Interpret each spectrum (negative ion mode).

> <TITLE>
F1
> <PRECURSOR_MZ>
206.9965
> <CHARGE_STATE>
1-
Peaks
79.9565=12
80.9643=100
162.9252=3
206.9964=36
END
C6H7O6S-; most likely C6H8O6S as [M-H]-. No structure assigned. Confidence 0.99. RT 61 s. Energy setting: 57.
Possible structures for C6H8O6S [M-H]- (probability): 2-(2,5-dioxooxolan-3-yl)ethanesulfonic acid, O=C1CC(CCS(=O)(=O)O)C(=O)O1, p=10% | hydroxy-[5-(hydroxymethyl)furan-2-yl]methanesulfonic acid, O=S(=O)(O)C(O)c1ccc(CO)o1, p=6% | something else, p=84%
Assigned peaks: 80.9643 = HO3S- | 206.9964 = C6H7O6S- precursor

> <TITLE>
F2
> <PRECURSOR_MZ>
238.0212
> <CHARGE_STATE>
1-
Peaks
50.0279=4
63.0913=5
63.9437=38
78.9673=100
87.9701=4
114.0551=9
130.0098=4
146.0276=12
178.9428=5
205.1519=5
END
C7H12NO4S2-; most likely C7H13NO4S2 as [M-H]-. No structure assigned. Class: Carboxylic acids and derivatives. Confidence 0.97. RT 60 s. Energy setting: 57.
Possible structures for C7H13NO4S2 [M-H]- (probability): CSSCC(NC(=O)C(C)O)C(=O)O (in silico), p=8% | CSSCC(NC(C)C(=O)O)C(=O)O (in silico), p=7% | something else, p=85%
Assigned peaks: 78.9673 = CH3S2- | 114.0551 = C5H8NO2- | 146.0276 = C5H8NO2S-

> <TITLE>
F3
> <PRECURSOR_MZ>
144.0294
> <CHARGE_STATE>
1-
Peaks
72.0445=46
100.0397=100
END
The ion is C5H6NO4-. Confidence 0.98. RT 58 s. Energy setting: 57.
Assigned peaks: 72.0445 = C3H6NO- | 100.0397 = C4H6NO2-

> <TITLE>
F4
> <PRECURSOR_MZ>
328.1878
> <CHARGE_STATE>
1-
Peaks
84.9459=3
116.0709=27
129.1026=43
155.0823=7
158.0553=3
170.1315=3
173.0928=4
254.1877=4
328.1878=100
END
The ion is C15H26N3O5-. Confidence 0.94. RT 60 s. Energy setting: 57.
Assigned peaks: 116.0709 = C5H10NO2- | 129.1026 = C6H13N2O- | 155.0823 = C7H11N2O2- | 158.0553 = C5H8N3O3- | 173.0928 = C7H13N2O3- | 254.1877 = C13H24N3O2- | 328.1878 = C15H26N3O5- precursor

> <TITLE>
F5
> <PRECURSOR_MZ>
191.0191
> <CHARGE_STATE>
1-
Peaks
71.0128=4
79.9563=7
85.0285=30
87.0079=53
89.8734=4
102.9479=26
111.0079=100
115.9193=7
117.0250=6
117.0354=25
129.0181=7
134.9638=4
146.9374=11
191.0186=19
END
[M-H]-, C6H8O7, O=C(O)CC(O)(CC(=O)O)C(=O)O, Citric acid [level 2]. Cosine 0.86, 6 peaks. RT 58 s. Energy setting: 57.
Assigned peaks: 85.0285 = C4H5O2- | 87.0079 = C3H3O3- | 111.0079 = C5H3O3- | 129.0181 = C5H5O4- | 191.0186 = C6H7O7- precursor

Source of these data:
Acquired on: Thermo Q Exactive HF hybrid Orbitrap
Dose: 20 µM
Medium: Brain Heart Infusion
Material: bacterial growth medium
Treatment: Flecainidehydrochloride
Run type: medium control
Data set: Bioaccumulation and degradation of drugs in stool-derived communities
